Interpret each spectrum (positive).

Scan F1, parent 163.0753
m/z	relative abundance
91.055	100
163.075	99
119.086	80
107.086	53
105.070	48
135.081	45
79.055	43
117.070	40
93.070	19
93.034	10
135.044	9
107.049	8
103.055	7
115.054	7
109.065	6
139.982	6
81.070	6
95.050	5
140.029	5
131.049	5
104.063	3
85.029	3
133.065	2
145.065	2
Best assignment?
Ion formula C10H11O2+; adduct and structure open. (p = 1.00). Retention time: 3.1 min.
Peaks: m/z 79.055 C6H7+ loss of C4H4O2; m/z 81.070 C6H9+ loss of C4H2O2; m/z 91.055 C7H7+ loss of C3H4O2; m/z 93.034 C6H5O+ loss of C4H6O; m/z 93.070 C7H9+ loss of C3H2O2; m/z 95.050 C6H7O+ loss of C4H4O; m/z 103.055 C8H7+ loss of C2H4O2; m/z 105.070 C8H9+ loss of C2H2O2; m/z 107.049 C7H7O+ loss of C3H4O; m/z 107.086 C8H11+ loss of C2O2; m/z 109.065 C7H9O+ loss of C3H2O; m/z 115.054 C9H7+ loss of CH4O2; m/z 117.070 C9H9+ loss of CH2O2; m/z 119.086 C9H11+ loss of CO2; m/z 131.049 C9H7O+ loss of CH4O; m/z 135.044 C8H7O2+ loss of C2H4; m/z 135.081 C9H11O+ loss of CO; m/z 163.075 C10H11O2+ (precursor)

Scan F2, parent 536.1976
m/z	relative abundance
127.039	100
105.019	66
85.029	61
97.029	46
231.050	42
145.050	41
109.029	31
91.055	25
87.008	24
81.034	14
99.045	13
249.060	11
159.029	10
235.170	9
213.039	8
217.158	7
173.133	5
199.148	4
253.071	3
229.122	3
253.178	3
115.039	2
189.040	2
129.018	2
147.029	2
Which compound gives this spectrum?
C22H34NO14+; most likely C22H30O14 as [M+NH4]+. No structure assigned. Likely class: Organooxygen compounds. (p = 0.99). Retention time: 3.1 min.
Peaks: m/z 81.034 C5H5O+; m/z 85.029 C4H5O2+; m/z 87.008 C3H3O3+; m/z 91.055 C7H7+; m/z 97.029 C5H5O2+; m/z 99.045 C5H7O2+; m/z 105.019 C3H5O4+; m/z 109.029 C6H5O2+; m/z 127.039 C6H7O3+; m/z 145.050 C6H9O4+; m/z 159.029 C6H7O5+; m/z 173.133 C13H17+; m/z 213.039 C9H9O6+; m/z 217.158 C15H21O+; m/z 231.050 C9H11O7+; m/z 235.170 C15H23O2+; m/z 249.060 C9H13O8+

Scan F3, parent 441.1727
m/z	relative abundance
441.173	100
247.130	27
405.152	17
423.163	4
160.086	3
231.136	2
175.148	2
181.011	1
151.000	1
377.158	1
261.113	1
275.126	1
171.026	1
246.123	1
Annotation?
Best ion formula, uncertain: C19H30NaO10+. (p = 0.66). Retention time: 3.1 min.
Structure candidates for C19H30O10 [M+Na]+, most likely first: O=C(O)CCCCCCCCC1OC(O)CC1C1(O)C(=O)OC2C(O)COC21O, p=0.24; something else, p=0.76
Peaks: m/z 175.148 C13H19+; m/z 231.136 C13H20NaO2+; m/z 247.130 C13H20NaO3+; m/z 423.163 C19H28NaO9+ loss of H2O; m/z 441.173 C19H30NaO10+ (precursor)

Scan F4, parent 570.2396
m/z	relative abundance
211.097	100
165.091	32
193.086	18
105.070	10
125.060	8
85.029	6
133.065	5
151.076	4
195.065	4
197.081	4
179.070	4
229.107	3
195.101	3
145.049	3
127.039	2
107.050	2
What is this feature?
C23H40NO15+; most likely C23H36O15 as [M+NH4]+. No structure assigned. Likely class: Prenol lipids. (p = 0.99). Retention time: 3.1 min.
Peaks: m/z 85.029 C4H5O2+; m/z 105.070 C8H9+; m/z 125.060 C7H9O2+; m/z 133.065 C9H9O+; m/z 151.076 C9H11O2+; m/z 165.091 C10H13O2+; m/z 193.086 C11H13O3+; m/z 195.065 C10H11O4+; m/z 197.081 C10H13O4+; m/z 211.097 C11H15O4+

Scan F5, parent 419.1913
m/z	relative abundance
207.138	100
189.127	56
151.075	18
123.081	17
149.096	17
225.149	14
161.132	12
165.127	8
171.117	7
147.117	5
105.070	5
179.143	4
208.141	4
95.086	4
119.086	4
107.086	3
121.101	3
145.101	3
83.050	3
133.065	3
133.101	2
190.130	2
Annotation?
C19H31O10+; most likely C19H30O10 as [M+H]+. No structure assigned. (p = 0.78). Retention time: 3.1 min.
Peaks: m/z 95.086 C7H11+; m/z 105.070 C8H9+; m/z 123.081 C8H11O+; m/z 147.117 C11H15+; m/z 149.096 C10H13O+; m/z 151.075 C9H11O2+; m/z 161.132 C12H17+; m/z 165.127 C11H17O+; m/z 171.117 C13H15+; m/z 179.143 C12H19O+; m/z 189.127 C13H17O+; m/z 207.138 C13H19O2+; m/z 225.149 C13H21O3+

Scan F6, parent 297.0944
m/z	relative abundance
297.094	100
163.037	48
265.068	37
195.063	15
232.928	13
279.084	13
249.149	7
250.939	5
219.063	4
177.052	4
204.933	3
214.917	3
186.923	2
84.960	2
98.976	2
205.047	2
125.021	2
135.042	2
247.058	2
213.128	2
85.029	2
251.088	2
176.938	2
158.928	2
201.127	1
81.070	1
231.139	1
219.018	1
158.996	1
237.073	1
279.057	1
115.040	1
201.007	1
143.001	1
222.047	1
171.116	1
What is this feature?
C12H18NaO7+; most likely C12H18O7 as [M+Na]+. No structure assigned. (p = 0.96). Retention time: 3.1 min.
Peaks: m/z 163.037 C7H8NaO3+; m/z 177.052 C8H10NaO3+; m/z 195.063 C8H12NaO4+; m/z 219.063 C10H12NaO4+ loss of C2H6O3; m/z 279.084 C12H16NaO6+ loss of H2O; m/z 297.094 C12H18NaO7+ (precursor)

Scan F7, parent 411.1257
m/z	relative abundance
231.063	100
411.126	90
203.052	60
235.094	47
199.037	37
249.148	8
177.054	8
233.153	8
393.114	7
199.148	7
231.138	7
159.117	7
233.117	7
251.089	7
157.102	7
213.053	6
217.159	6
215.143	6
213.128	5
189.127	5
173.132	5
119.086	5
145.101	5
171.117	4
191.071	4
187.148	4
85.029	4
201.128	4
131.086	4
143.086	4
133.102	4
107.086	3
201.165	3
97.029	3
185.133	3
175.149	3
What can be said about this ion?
C17H24NaO10+; most likely C17H24O10 as [M+Na]+. No structure assigned. (p = 0.97). Retention time: 3.1 min.
Peaks: m/z 119.086 C9H11+; m/z 145.101 C11H13+; m/z 157.102 C12H13+; m/z 159.117 C12H15+; m/z 171.117 C13H15+; m/z 173.132 C13H17+; m/z 177.054 C10H9O3+; m/z 187.148 C14H19+; m/z 189.127 C13H17O+; m/z 191.071 C11H11O3+; m/z 199.037 C10H8NaO3+; m/z 203.052 C6H12NaO6+; m/z 213.053 C11H10NaO3+; m/z 213.128 C15H17O+; m/z 215.143 C15H19O+; m/z 231.063 C11H12NaO4+; m/z 231.138 C15H19O2+; m/z 233.117 C14H17O3+; m/z 235.094 C11H16NaO4+; m/z 251.089 C11H16NaO5+; m/z 411.126 C17H24NaO10+ (precursor)

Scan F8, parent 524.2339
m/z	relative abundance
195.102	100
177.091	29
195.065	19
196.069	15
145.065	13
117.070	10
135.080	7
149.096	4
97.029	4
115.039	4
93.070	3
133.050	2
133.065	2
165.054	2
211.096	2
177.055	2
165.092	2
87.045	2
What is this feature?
C22H38NO13+; most likely C22H34O13 as [M+NH4]+. No structure assigned. (p = 0.97). Retention time: 3.1 min.
Peaks: m/z 97.029 C5H5O2+; m/z 115.039 C5H7O3+; m/z 117.070 C9H9+; m/z 135.080 C9H11O+; m/z 145.065 C10H9O+; m/z 149.096 C10H13O+; m/z 177.091 C11H13O2+; m/z 195.065 C10H11O4+; m/z 195.102 C11H15O3+

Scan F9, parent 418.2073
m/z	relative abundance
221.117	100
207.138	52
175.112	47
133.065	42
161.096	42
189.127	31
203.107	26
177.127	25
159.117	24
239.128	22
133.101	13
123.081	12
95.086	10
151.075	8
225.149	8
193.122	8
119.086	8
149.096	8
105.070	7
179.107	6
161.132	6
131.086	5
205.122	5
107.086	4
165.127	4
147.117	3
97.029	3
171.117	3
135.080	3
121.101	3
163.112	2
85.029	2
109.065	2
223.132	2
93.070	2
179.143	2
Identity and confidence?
C19H32NO9+; most likely C19H28O9 as [M+NH4]+. No structure assigned. (p = 0.97). Retention time: 3.2 min.
Peaks: m/z 95.086 C7H11+; m/z 105.070 C8H9+; m/z 119.086 C9H11+; m/z 123.081 C8H11O+; m/z 131.086 C10H11+; m/z 133.065 C9H9O+; m/z 133.101 C10H13+; m/z 149.096 C10H13O+; m/z 151.075 C9H11O2+; m/z 159.117 C12H15+; m/z 161.096 C11H13O+; m/z 161.132 C12H17+; m/z 175.112 C12H15O+; m/z 177.127 C12H17O+; m/z 179.107 C11H15O2+; m/z 189.127 C13H17O+; m/z 193.122 C12H17O2+; m/z 203.107 C13H15O2+; m/z 205.122 C13H17O2+; m/z 207.138 C13H19O2+; m/z 221.117 C13H17O3+; m/z 225.149 C13H21O3+; m/z 239.128 C13H19O4+

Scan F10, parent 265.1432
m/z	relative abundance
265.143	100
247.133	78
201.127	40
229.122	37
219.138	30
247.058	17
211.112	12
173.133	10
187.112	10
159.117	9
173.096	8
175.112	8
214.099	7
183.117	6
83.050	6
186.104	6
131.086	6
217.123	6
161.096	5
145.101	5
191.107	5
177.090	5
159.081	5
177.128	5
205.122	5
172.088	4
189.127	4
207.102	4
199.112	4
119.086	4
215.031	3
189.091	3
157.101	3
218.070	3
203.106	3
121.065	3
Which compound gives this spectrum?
C15H21O4+; most likely C15H20O4 as [M+H]+. No structure assigned. Likely class: Prenol lipids. (p = 0.87). Retention time: 3.2 min.
Structure candidates for C15H20O4 [M+H]+, most likely first: 14-Hydroxy-Parthenolide, C=C1C(=O)OC2C1CCC(CO)=CCCC1(C)OC21, p=0.10; Illudin S, CC1=C2C(=CC(C)(CO)C2O)C(=O)C(C)(O)C12CC2, p=0.08; something else, p=0.82
Peaks: m/z 83.050 C5H7O+; m/z 119.086 C9H11+; m/z 131.086 C10H11+; m/z 145.101 C11H13+; m/z 159.081 C11H11O+; m/z 159.117 C12H15+; m/z 161.096 C11H13O+; m/z 173.096 C12H13O+ loss of C3H8O3; m/z 173.133 C13H17+ loss of C2H4O4; m/z 175.112 C12H15O+ loss of C3H6O3; m/z 177.090 C11H13O2+ loss of C4H8O2; m/z 177.128 C12H17O+ loss of C3H4O3; m/z 183.117 C14H15+ loss of CH6O4; m/z 187.112 C13H15O+ loss of C2H6O3; m/z 189.127 C13H17O+ loss of C2H4O3; m/z 191.107 C12H15O2+ loss of C3H6O2; m/z 199.112 C14H15O+ loss of CH6O3; m/z 201.127 C14H17O+ loss of CH2O2 + H2O; m/z 205.122 C13H17O2+ loss of C2H4O2; m/z 207.102 C12H15O3+ loss of C3H6O; m/z 211.112 C15H15O+ loss of 3 H2O; m/z 217.123 C14H17O2+ loss of CH4O2; m/z 219.138 C14H19O2+ loss of CH2O2; m/z 229.122 C15H17O2+ loss of 2 H2O; m/z 247.133 C15H19O3+ loss of H2O; m/z 265.143 C15H21O4+ (precursor)

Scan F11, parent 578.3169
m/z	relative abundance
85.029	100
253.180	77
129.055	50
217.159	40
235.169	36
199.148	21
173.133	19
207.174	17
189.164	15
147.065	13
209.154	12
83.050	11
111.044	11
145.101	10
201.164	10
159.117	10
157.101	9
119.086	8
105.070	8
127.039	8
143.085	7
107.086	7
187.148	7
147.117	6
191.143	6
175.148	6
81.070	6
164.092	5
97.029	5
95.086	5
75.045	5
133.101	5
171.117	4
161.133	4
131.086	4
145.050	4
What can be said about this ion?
C27H48NO12+; most likely C27H44O12 as [M+NH4]+. No structure assigned. (p = 0.97). Retention time: 3.2 min.
Peaks: m/z 75.045 C3H7O2+; m/z 81.070 C6H9+; m/z 83.050 C5H7O+; m/z 85.029 C4H5O2+; m/z 95.086 C7H11+; m/z 97.029 C5H5O2+; m/z 105.070 C8H9+; m/z 107.086 C8H11+; m/z 111.044 C6H7O2+; m/z 119.086 C9H11+; m/z 127.039 C6H7O3+; m/z 129.055 C6H9O3+; m/z 131.086 C10H11+; m/z 133.101 C10H13+; m/z 143.085 C11H11+; m/z 145.101 C11H13+; m/z 147.065 C6H11O4+; m/z 147.117 C11H15+; m/z 157.101 C12H13+; m/z 159.117 C12H15+; m/z 161.133 C12H17+; m/z 164.092 C6H14NO4+; m/z 171.117 C13H15+; m/z 173.133 C13H17+; m/z 175.148 C13H19+; m/z 187.148 C14H19+; m/z 189.164 C14H21+; m/z 191.143 C13H19O+; m/z 199.148 C15H19+; m/z 201.164 C15H21+; m/z 207.174 C14H23O+; m/z 209.154 C13H21O2+; m/z 217.159 C15H21O+; m/z 235.169 C15H23O2+; m/z 253.180 C15H25O3+

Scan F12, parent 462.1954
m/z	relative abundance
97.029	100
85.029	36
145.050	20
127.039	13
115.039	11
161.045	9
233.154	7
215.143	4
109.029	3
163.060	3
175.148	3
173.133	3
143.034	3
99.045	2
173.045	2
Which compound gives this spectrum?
C20H32NO11+; most likely C20H28O11 as [M+NH4]+. No structure assigned. Likely class: Organooxygen compounds. (p = 0.96). Retention time: 3.2 min.
Peaks: m/z 85.029 C4H5O2+; m/z 97.029 C5H5O2+; m/z 115.039 C5H7O3+; m/z 127.039 C6H7O3+; m/z 145.050 C6H9O4+; m/z 161.045 C6H9O5+; m/z 233.154 C15H21O2+

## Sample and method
Species: Stachytarpheta cayennensis
MS platform: Q Exactive
Preparation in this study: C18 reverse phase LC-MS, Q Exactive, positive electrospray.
Sample metadata: method: C18 reverse phase, positive mode, Q Exactive; latitude and longitude as deposited: 21.63 N, 158.04 W; material: plant; extract: methanol-water (4:1)
Study: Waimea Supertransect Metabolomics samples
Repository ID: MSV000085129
